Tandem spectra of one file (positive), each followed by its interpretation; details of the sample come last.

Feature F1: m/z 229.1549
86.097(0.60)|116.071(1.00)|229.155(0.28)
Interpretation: C11H21N2O3+; most likely C11H20N2O3 as [M+H]+. No structure assigned. Likely class: Carboxylic acids and derivatives. Retention time: 49 s.
Chance of each structure for C11H20N2O3 [M+H]+: H-Ile-Pro-OH, CCC(C)C(N)C(=O)N1CCCC1C(=O)O 18%; Leucylproline, CC(C)CC(N)C(=O)N1CCCC1C(=O)O 14%; other 68%
Assigned peaks: m/z 229.155 C11H21N2O3+ (precursor); m/z 116.071 C5H10NO2+ (C6H11NO lost); m/z 86.097 C5H12N+ (C6H9NO3 lost)

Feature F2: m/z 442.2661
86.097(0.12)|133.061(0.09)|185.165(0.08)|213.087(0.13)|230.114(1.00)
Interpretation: C20H36N5O6+; most likely C20H35N5O6 as [M+H]+. No structure assigned. Retention time: 49 s.
Chance of each structure for C20H35N5O6 [M+H]+: CCC(C)C(N)C(=O)NC(C(=O)N1CCCC1C(=O)NC(CC(N)=O)C(=O)O)C(C)C (in silico) 10%; CC(C)CC(N)C(=O)NC(C(=O)N1CCCC1C(=O)NC(CC(N)=O)C(=O)O)C(C)C (in silico) 7%; other 83%
Assigned peaks: m/z 230.114 C9H16N3O4+; m/z 213.087 C9H13N2O4+; m/z 185.165 C10H21N2O+; m/z 133.061 C4H9N2O3+; m/z 86.097 C5H12N+

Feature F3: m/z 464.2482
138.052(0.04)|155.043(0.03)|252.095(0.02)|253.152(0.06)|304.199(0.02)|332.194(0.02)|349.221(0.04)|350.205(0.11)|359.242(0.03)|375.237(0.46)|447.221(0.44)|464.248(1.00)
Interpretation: C20H35N5NaO6+; most likely C20H35N5O6 as [M+Na]+. No structure assigned. Retention time: 49 s.
Chance of each structure for C20H35N5O6 [M+Na]+: CC(C)CC(N)C(=O)NC(C(=O)N1CCCC1C(=O)NC(CC(N)=O)C(=O)O)C(C)C (in silico) 13%; CCC(C)C(N)C(=O)NC(C(=O)N1CCCC1C(=O)NC(CC(N)=O)C(=O)O)C(C)C (in silico) 3%; other 84%
Assigned peaks: m/z 464.248 C20H35N5NaO6+ (precursor); m/z 447.221 C20H32N4NaO6+ (NH3 lost); m/z 375.237 C18H32N4NaO3+ (C2H3NO3 lost); m/z 350.205 C16H29N3NaO4+ (C4H6N2O2 lost); m/z 349.221 C16H30N4NaO3+ (C4H5NO3 lost); m/z 253.152 C11H22N2NaO3+; m/z 252.095 C9H15N3NaO4+; m/z 155.043 C4H8N2NaO3+; m/z 138.052 C5H9NNaO2+

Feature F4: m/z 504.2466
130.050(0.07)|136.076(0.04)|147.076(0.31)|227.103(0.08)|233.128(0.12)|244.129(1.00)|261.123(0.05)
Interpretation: Composition C24H34N5O7+; not identified further. Retention time: 51 s.
Assigned peaks: m/z 261.123 C14H17N2O3+; m/z 244.129 C10H18N3O4+; m/z 233.128 C13H17N2O2+; m/z 227.103 C10H15N2O4+; m/z 147.076 C5H11N2O3+; m/z 136.076 C8H10NO+; m/z 130.050 C5H8NO3+

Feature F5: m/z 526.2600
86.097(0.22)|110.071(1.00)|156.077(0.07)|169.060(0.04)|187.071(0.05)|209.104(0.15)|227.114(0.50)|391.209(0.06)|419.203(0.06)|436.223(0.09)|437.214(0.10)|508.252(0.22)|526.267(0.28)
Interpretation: C22H36N7O8+; most likely C22H35N7O8 as [M+H]+. No structure assigned. Retention time: 53 s.
Chance of each structure for C22H35N7O8 [M+H]+: CCC(C)C(NC(=O)CNC(=O)C(N)CCC(=O)O)C(=O)NC(Cc1cnc[nH]1)C(=O)NC(C)C(=O)O (in silico) 14%; CC(C)CC(NC(=O)CNC(=O)C(N)CCC(=O)O)C(=O)NC(Cc1cnc[nH]1)C(=O)NC(C)C(=O)O 8%; other 78%
Assigned peaks: m/z 526.267 C22H36N7O8+ (precursor); m/z 508.252 C22H34N7O7+ (H2O lost); m/z 437.214 C19H29N6O6+ (C3H7NO2 lost); m/z 419.203 C19H27N6O5+ (C3H9NO3 lost); m/z 227.114 C9H15N4O3+; m/z 209.104 C9H13N4O2+; m/z 187.071 C7H11N2O4+; m/z 169.060 C7H9N2O3+; m/z 156.077 C6H10N3O2+; m/z 110.071 C5H8N3+; m/z 86.097 C5H12N+

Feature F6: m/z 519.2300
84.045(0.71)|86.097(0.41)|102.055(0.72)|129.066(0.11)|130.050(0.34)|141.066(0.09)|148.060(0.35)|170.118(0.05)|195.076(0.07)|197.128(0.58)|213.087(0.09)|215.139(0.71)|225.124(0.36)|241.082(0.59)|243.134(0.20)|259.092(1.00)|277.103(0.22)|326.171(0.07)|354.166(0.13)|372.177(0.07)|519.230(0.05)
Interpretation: C21H35N4O11+; most likely C21H34N4O11 as [M+H]+. No structure assigned. Likely class: Polypeptides. Retention time: 54 s.
Chance of each structure for C21H34N4O11 [M+H]+: CC(C)CC(NC(=O)C(N)CCC(=O)O)C(=O)NC(CCC(=O)O)C(=O)NC(CCC(=O)O)C(=O)O (in silico) 15%; other 85%
Assigned peaks: m/z 519.230 C21H35N4O11+ (precursor); m/z 372.177 C16H26N3O7+ (C5H9NO4 lost); m/z 354.166 C16H24N3O6+ (C5H11NO5 lost); m/z 326.171 C15H24N3O5+ (C6H11NO6 lost); m/z 277.103 C10H17N2O7+; m/z 259.092 C10H15N2O6+; m/z 243.134 C11H19N2O4+; m/z 241.082 C10H13N2O5+; m/z 225.124 C11H17N2O3+; m/z 215.139 C10H19N2O3+; m/z 213.087 C9H13N2O4+; m/z 197.128 C10H17N2O2+; m/z 195.076 C9H11N2O3+; m/z 170.118 C9H16NO2+; m/z 148.060 C5H10NO4+; m/z 141.066 C6H9N2O2+; m/z 130.050 C5H8NO3+; m/z 129.066 C5H9N2O2+; m/z 102.055 C4H8NO2+; m/z 86.097 C5H12N+; m/z 84.045 C4H6NO+

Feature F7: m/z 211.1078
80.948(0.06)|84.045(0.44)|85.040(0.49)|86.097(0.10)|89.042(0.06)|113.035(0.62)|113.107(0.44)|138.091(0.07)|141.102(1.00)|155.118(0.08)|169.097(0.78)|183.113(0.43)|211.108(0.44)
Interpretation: Composition C10H15N2O3+; not identified further. Retention time: 60 s.
Chance of each structure for C10H14N2O3 [M+H]+: 1-acetyl-3-(2-methylpropylidene)piperazine-2,5-dione, CC(=O)N1CC(=O)NC(=CC(C)C)C1=O 15%; other 85%
Assigned peaks: m/z 211.108 C10H15N2O3+ (precursor); m/z 183.113 C9H15N2O2+ (CO lost); m/z 169.097 C8H13N2O2+ (C2H2O lost); m/z 155.118 C8H15N2O+ (C2O2 lost); m/z 141.102 C7H13N2O+ (C3H2O2 lost); m/z 138.091 C8H12NO+ (C2H3NO2 lost); m/z 113.107 C6H13N2+ (C4H2O3 lost); m/z 113.035 C4H5N2O2+ (C6H10O lost); m/z 86.097 C5H12N+ (C5H3NO3 lost); m/z 85.040 C3H5N2O+ (C7H10O2 lost); m/z 84.045 C4H6NO+ (C6H9NO2 lost)

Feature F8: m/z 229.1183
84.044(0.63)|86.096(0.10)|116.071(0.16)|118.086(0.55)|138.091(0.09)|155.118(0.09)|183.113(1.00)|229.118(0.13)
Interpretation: Formula C10H16N2O4, ion [M+H]+. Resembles Pyroglutamylvaline (C(=O)(O)C(NC(=O)C1CCC(=O)N1)C(C)C) but not peak for peak; possibly an isomer. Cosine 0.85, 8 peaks. Retention time: 60 s.
Assigned peaks: m/z 229.118 C10H17N2O4+ (precursor); m/z 183.113 C9H15N2O2+ (CH2O2 lost); m/z 155.118 C8H15N2O+ (C2H2O3 lost); m/z 138.091 C8H12NO+ (C2H5NO3 lost); m/z 118.086 C5H12NO2+ (C5H5NO2 lost); m/z 116.071 C5H10NO2+ (C5H7NO2 lost); m/z 86.096 C5H12N+ (C5H5NO4 lost); m/z 84.044 C4H6NO+ (C6H11NO3 lost)

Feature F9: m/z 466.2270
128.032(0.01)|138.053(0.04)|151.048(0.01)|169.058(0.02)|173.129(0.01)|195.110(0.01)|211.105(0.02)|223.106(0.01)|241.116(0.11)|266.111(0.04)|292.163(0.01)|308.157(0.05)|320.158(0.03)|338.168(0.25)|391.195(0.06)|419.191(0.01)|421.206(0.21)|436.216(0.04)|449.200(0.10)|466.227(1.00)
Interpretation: C19H33N5NaO7+; most likely C19H33N5O7 as [M+Na]+. No structure assigned. Retention time: 60 s.
Assigned peaks: m/z 466.227 C19H33N5NaO7+ (precursor); m/z 449.200 C19H30N4NaO7+ (NH3 lost); m/z 436.216 C18H31N5NaO6+ (CH2O lost); m/z 421.206 C18H30N4NaO6+ (CH3NO lost); m/z 419.191 C18H28N4NaO6+ (CH5NO lost); m/z 391.195 C17H28N4NaO5+ (C2H5NO2 lost); m/z 292.163 C13H23N3NaO3+ (C6H10N2O4 lost); m/z 266.111 C10H17N3NaO4+; m/z 241.116 C9H18N2NaO4+; m/z 223.106 C9H16N2NaO3+; m/z 211.105 C8H16N2NaO3+; m/z 195.110 C8H16N2NaO2+; m/z 173.129 C8H17N2O2+; m/z 169.058 C5H10N2NaO3+; m/z 151.048 C5H8N2NaO2+; m/z 138.053 C5H9NNaO2+; m/z 128.032 C3H7NNaO3+

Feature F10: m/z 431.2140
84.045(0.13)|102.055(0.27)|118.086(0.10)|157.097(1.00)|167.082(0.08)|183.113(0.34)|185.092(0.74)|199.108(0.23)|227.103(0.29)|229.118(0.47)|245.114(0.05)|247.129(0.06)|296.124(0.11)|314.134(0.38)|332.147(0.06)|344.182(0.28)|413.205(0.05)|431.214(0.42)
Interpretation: C18H31N4O8+; most likely C18H30N4O8 as [M+H]+. No structure assigned. Retention time: 63 s.
Chance of each structure for C18H30N4O8 [M+H]+: CC(C)C(NC(=O)C(CCC(=O)O)NC(=O)C1CCCN1C(=O)C(N)CO)C(=O)O (in silico) 22%; other 78%
Assigned peaks: m/z 431.214 C18H31N4O8+ (precursor); m/z 344.182 C15H26N3O6+ (C3H5NO2 lost); m/z 314.134 C13H20N3O6+ (C5H11NO2 lost); m/z 296.124 C13H18N3O5+ (C5H13NO3 lost); m/z 247.129 C10H19N2O5+ (C8H12N2O3 lost); m/z 245.114 C10H17N2O5+ (C8H14N2O3 lost); m/z 229.118 C10H17N2O4+; m/z 227.103 C10H15N2O4+; m/z 199.108 C9H15N2O3+; m/z 185.092 C8H13N2O3+; m/z 183.113 C9H15N2O2+; m/z 167.082 C8H11N2O2+; m/z 157.097 C7H13N2O2+; m/z 118.086 C5H12NO2+; m/z 102.055 C4H8NO2+; m/z 84.045 C4H6NO+

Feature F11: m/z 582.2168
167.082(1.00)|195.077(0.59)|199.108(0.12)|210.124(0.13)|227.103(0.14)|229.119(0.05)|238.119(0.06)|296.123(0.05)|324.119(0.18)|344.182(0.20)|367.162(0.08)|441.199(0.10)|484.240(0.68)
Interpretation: C21H37N5O12P+; most likely C21H36N5O12P as [M+H]+. No structure assigned. Retention time: 66 s.
Assigned peaks: m/z 484.240 C21H34N5O8+ (H3PO4 lost); m/z 441.199 C19H29N4O8+ (C2H8NO4P lost); m/z 324.119 C14H18N3O6+; m/z 296.123 C13H18N3O5+; m/z 238.119 C11H16N3O3+; m/z 227.103 C10H15N2O4+; m/z 210.124 C10H16N3O2+; m/z 199.108 C9H15N2O3+; m/z 195.077 C9H11N2O3+; m/z 167.082 C8H11N2O2+

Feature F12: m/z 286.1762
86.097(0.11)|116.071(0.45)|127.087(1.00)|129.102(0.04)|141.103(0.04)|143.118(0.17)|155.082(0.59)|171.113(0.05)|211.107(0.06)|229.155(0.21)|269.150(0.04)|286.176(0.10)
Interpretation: C13H24N3O4+; most likely C13H23N3O4 as [M+H]+. No structure assigned. Likely class: Polypeptides. Retention time: 66 s.
Chance of each structure for C13H23N3O4 [M+H]+: Gly-Pro-Ile, CCC(C)C(NC(=O)C1CCCN1C(=O)CN)C(=O)O 20%; Gly-Pro-Leu, CC(C)CC(NC(=O)C1CCCN1C(=O)CN)C(=O)O 17%; other 63%
Assigned peaks: m/z 286.176 C13H24N3O4+ (precursor); m/z 269.150 C13H21N2O4+ (NH3 lost); m/z 229.155 C11H21N2O3+ (C2H3NO lost); m/z 211.107 C10H15N2O3+ (C3H9NO lost); m/z 171.113 C8H15N2O2+ (C5H9NO2 lost); m/z 155.082 C7H11N2O2+ (C6H13NO2 lost); m/z 143.118 C7H15N2O+ (C6H9NO3 lost); m/z 141.103 C7H13N2O+ (C6H11NO3 lost); m/z 129.102 C6H13N2O+ (C7H11NO3 lost); m/z 127.087 C6H11N2O+ (C7H13NO3 lost); m/z 116.071 C5H10NO2+ (C8H14N2O2 lost); m/z 86.097 C5H12N+

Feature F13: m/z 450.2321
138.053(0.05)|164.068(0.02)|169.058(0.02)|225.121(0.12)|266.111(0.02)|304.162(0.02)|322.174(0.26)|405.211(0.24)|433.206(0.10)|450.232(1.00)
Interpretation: C19H33N5NaO6+; most likely C19H33N5O6 as [M+Na]+. No structure assigned. Likely class: Polypeptides. Retention time: 67 s.
Chance of each structure for C19H33N5O6 [M+Na]+: CC(C)CC(NC(=O)C(C)N)C(=O)N1CCCC1C(=O)NC(CCC(N)=O)C(=O)O (in silico) 14%; CCC(C)C(NC(=O)C(C)N)C(=O)N1CCCC1C(=O)NC(CCC(N)=O)C(=O)O (in silico) 5%; other 81%
Assigned peaks: m/z 450.232 C19H33N5NaO6+ (precursor); m/z 433.206 C19H30N4NaO6+ (NH3 lost); m/z 405.211 C18H30N4NaO5+ (CH3NO lost); m/z 266.111 C10H17N3NaO4+ (C9H16N2O2 lost); m/z 225.121 C9H18N2NaO3+; m/z 169.058 C5H10N2NaO3+; m/z 164.068 C7H11NNaO2+; m/z 138.053 C5H9NNaO2+

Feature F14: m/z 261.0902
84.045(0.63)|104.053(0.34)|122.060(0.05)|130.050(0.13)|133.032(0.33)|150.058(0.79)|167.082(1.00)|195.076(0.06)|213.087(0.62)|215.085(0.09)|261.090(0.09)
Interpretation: Level 2: PyroGlu-Met | C10H16N2O4S | [M+H]+ | CSCCC(NC(=O)C1CCC(=O)N1)C(=O)O. Retention time: 68 s.
Assigned peaks: m/z 261.090 C10H17N2O4S+ (precursor); m/z 215.085 C9H15N2O2S+ (CH2O2 lost); m/z 213.087 C9H13N2O4+ (CH4S lost); m/z 195.076 C9H11N2O3+ (CH6OS lost); m/z 167.082 C8H11N2O2+ (C2H6O2S lost); m/z 150.058 C5H12NO2S+ from *NC(CCSC)C(=O)O; m/z 133.032 C5H9O2S+ from *C(CCSC)C(=O)O; m/z 130.050 C5H8NO3+ (C5H9NOS lost); m/z 122.060 C7H8NO+ (C3H9NO3S lost); m/z 104.053 C4H10NS+ (C6H7NO4 lost); m/z 84.045 C4H6NO+ from *C1CCC(=O)N1

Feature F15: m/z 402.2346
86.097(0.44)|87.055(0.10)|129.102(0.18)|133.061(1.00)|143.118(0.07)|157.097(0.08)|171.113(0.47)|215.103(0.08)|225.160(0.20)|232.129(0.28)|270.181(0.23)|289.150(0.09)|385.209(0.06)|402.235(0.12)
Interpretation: C17H32N5O6+; most likely C17H31N5O6 as [M+H]+. No structure assigned. Retention time: 69 s.
Chance of each structure for C17H31N5O6 [M+H]+: CCC(C)C(N)C(=O)NCC(=O)NC(C(=O)NC(CC(N)=O)C(=O)O)C(C)C (in silico) 7%; CC(C)CC(N)C(=O)NCC(=O)NC(C(=O)NC(CC(N)=O)C(=O)O)C(C)C (in silico) 5%; other 88%
Assigned peaks: m/z 402.235 C17H32N5O6+ (precursor); m/z 385.209 C17H29N4O6+ (NH3 lost); m/z 289.150 C11H21N4O5+ (C6H11NO lost); m/z 270.181 C13H24N3O3+ (C4H8N2O3 lost); m/z 232.129 C9H18N3O4+ (C8H14N2O2 lost); m/z 225.160 C12H21N2O2+ (C5H11N3O4 lost); m/z 215.103 C9H15N2O4+ (C8H17N3O2 lost); m/z 171.113 C8H15N2O2+; m/z 157.097 C7H13N2O2+; m/z 143.118 C7H15N2O+; m/z 133.061 C4H9N2O3+; m/z 129.102 C6H13N2O+; m/z 87.055 C3H7N2O+; m/z 86.097 C5H12N+

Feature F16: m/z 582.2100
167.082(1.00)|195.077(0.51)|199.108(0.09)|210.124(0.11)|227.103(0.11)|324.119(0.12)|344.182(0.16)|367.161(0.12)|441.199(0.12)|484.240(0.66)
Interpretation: Unassigned. Retention time: 71 s.

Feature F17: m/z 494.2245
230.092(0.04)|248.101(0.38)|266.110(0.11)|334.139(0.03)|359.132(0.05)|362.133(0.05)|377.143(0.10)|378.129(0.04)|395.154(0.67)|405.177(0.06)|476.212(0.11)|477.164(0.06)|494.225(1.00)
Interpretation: No annotation. Retention time: 72 s.

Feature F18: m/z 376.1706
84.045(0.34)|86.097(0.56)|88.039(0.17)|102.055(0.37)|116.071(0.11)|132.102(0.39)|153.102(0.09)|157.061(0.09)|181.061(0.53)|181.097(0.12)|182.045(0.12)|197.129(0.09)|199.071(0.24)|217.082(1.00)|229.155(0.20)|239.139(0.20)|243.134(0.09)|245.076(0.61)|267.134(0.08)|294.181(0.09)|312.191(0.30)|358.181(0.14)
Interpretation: C15H26N3O8+; most likely C15H25N3O8 as [M+H]+. No structure assigned. Likely class: Polypeptides. Retention time: 73 s.
Chance of each structure for C15H25N3O8 [M+H]+: Asp-Glu-Leu, CC(C)CC(NC(=O)C(CCC(=O)O)NC(=O)C(N)CC(=O)O)C(=O)O 10%; Asp-Glu-Ile, CCC(C)C(NC(=O)C(CCC(=O)O)NC(=O)C(N)CC(=O)O)C(=O)O 7%; Glu-Asp-Ile, CCC(C)C(NC(=O)C(CC(=O)O)NC(=O)C(N)CCC(=O)O)C(=O)O 4%; other 79%
Assigned peaks: m/z 267.134 C13H19N2O4+ (C2H7NO4 lost); m/z 245.076 C9H13N2O6+ (C6H13NO2 lost); m/z 243.134 C11H19N2O4+ (C4H7NO4 lost); m/z 239.139 C12H19N2O3+ (C3H7NO5 lost); m/z 229.155 C11H21N2O3+ (C4H5NO5 lost); m/z 217.082 C8H13N2O5+ (C7H13NO3 lost); m/z 199.071 C8H11N2O4+ (C7H15NO4 lost); m/z 197.129 C10H17N2O2+ (C5H9NO6 lost); m/z 182.045 C8H8NO4+ (C7H18N2O4 lost); m/z 181.097 C9H13N2O2+ (C6H13NO6 lost); m/z 181.061 C8H9N2O3+ (C7H17NO5 lost); m/z 157.061 C6H9N2O3+; m/z 153.102 C8H13N2O+; m/z 132.102 C6H14NO2+; m/z 116.071 C5H10NO2+; m/z 102.055 C4H8NO2+; m/z 88.039 C3H6NO2+; m/z 86.097 C5H12N+; m/z 84.045 C4H6NO+

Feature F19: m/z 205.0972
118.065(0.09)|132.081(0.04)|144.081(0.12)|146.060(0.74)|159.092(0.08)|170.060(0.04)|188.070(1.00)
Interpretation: C11H12N2O2, seen as [M+H]+. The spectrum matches Tryptophan, NC(Cc1c[nH]c2ccccc12)C(=O)O (MSI level 2). The spectrum does not separate it from O=C(O)CNCc1c[nH]c2ccccc12. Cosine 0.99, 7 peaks. Retention time: 73 s.
Assigned peaks: m/z 188.070 C11H10NO2+ (NH3 lost); m/z 170.060 C11H8NO+ (H2O + NH3 lost); m/z 159.092 C10H11N2+ (CH2O2 lost); m/z 146.060 C9H8NO+ (C2H5NO lost); m/z 144.081 C10H10N+ (CH3NO2 lost); m/z 132.081 C9H10N+ (C2H3NO2 lost); m/z 118.065 C8H8N+ (C3H5NO2 lost)

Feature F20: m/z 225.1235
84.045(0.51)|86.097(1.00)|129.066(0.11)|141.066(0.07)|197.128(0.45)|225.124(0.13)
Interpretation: Composition C11H17N2O3+; not identified further. Retention time: 73 s.
Assigned peaks: m/z 225.124 C11H17N2O3+ (precursor); m/z 197.128 C10H17N2O2+ (CO lost); m/z 141.066 C6H9N2O2+ (C5H8O lost); m/z 129.066 C5H9N2O2+ (C6H8O lost); m/z 86.097 C5H12N+ (C6H5NO3 lost); m/z 84.045 C4H6NO+ (C7H11NO2 lost)

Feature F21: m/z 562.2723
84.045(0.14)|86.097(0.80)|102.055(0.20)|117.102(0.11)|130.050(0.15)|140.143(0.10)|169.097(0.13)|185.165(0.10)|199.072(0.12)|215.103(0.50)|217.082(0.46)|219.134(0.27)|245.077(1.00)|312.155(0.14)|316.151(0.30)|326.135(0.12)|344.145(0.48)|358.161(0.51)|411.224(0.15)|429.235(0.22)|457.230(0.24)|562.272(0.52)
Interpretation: C23H40N5O11+; most likely C23H39N5O11 as [M+H]+. No structure assigned. Retention time: 75 s.
Assigned peaks: m/z 562.272 C23H40N5O11+ (precursor); m/z 457.230 C20H33N4O8+ (C3H7NO3 lost); m/z 358.161 C15H24N3O7+; m/z 344.145 C14H22N3O7+; m/z 326.135 C14H20N3O6+; m/z 316.151 C13H22N3O6+; m/z 312.155 C14H22N3O5+; m/z 245.077 C9H13N2O6+; m/z 219.134 C9H19N2O4+; m/z 217.082 C8H13N2O5+; m/z 215.103 C9H15N2O4+; m/z 199.072 C8H11N2O4+; m/z 185.165 C10H21N2O+; m/z 169.097 C8H13N2O2+; m/z 140.143 C9H18N+; m/z 130.050 C5H8NO3+; m/z 117.102 C5H13N2O+; m/z 102.055 C4H8NO2+; m/z 86.097 C5H12N+; m/z 84.045 C4H6NO+

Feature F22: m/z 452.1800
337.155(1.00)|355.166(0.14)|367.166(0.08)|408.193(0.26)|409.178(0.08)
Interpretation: Unassigned. Retention time: 78 s.

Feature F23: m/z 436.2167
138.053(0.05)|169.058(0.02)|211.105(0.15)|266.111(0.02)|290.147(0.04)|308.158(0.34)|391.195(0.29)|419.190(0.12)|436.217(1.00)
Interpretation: C18H31N5NaO6+; most likely C18H31N5O6 as [M+Na]+. No structure assigned. Retention time: 79 s.
Chance of each structure for C18H31N5O6 [M+Na]+: CC(C)CC(N)C(=O)NCC(=O)N1CCCC1C(=O)NC(CCC(N)=O)C(=O)O (in silico) 7%; CCC(C)C(N)C(=O)NCC(=O)N1CCCC1C(=O)NC(CCC(N)=O)C(=O)O (in silico) 3%; other 90%
Assigned peaks: m/z 436.217 C18H31N5NaO6+ (precursor); m/z 419.190 C18H28N4NaO6+ (NH3 lost); m/z 391.195 C17H28N4NaO5+ (CH3NO lost); m/z 266.111 C10H17N3NaO4+ (C8H14N2O2 lost); m/z 211.105 C8H16N2NaO3+; m/z 169.058 C5H10N2NaO3+; m/z 138.053 C5H9NNaO2+

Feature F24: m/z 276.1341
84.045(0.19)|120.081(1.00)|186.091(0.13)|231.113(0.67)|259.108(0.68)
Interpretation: Composition C14H18N3O3+; not identified further. Retention time: 80 s.
Assigned peaks: m/z 259.108 C14H15N2O3+ (NH3 lost); m/z 231.113 C13H15N2O2+ (CH3NO lost); m/z 186.091 C12H12NO+ (C2H6N2O2 lost); m/z 120.081 C8H10N+ (C6H8N2O3 lost); m/z 84.045 C4H6NO+ (C10H12N2O2 lost)

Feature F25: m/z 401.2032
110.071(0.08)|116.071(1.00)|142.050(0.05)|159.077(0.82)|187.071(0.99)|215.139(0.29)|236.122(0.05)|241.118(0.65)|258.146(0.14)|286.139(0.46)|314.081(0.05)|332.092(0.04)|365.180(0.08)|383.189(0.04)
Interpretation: C17H29N4O7+; most likely C17H28N4O7 as [M+H]+. No structure assigned. Retention time: 81 s.
Assigned peaks: m/z 286.139 C12H20N3O5+ (C5H9NO2 lost); m/z 258.146 C11H20N3O4+ (C6H9NO3 lost); m/z 241.118 C11H17N2O4+ (C6H12N2O3 lost); m/z 215.139 C10H19N2O3+ (C7H10N2O4 lost); m/z 187.071 C7H11N2O4+; m/z 159.077 C6H11N2O3+; m/z 142.050 C6H8NO3+; m/z 116.071 C5H10NO2+; m/z 110.071 C5H8N3+

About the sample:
Organism or sample type: Pseudomonas chlororaphis
Instrument: Q Exactive
Study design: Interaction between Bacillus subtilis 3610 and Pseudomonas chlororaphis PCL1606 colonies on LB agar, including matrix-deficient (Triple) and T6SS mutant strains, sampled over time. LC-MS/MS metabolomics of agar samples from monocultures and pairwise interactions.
Genotype: wild type
Time: 24 h
Medium: LB agar
Title: Pseud Bac timecourse 2
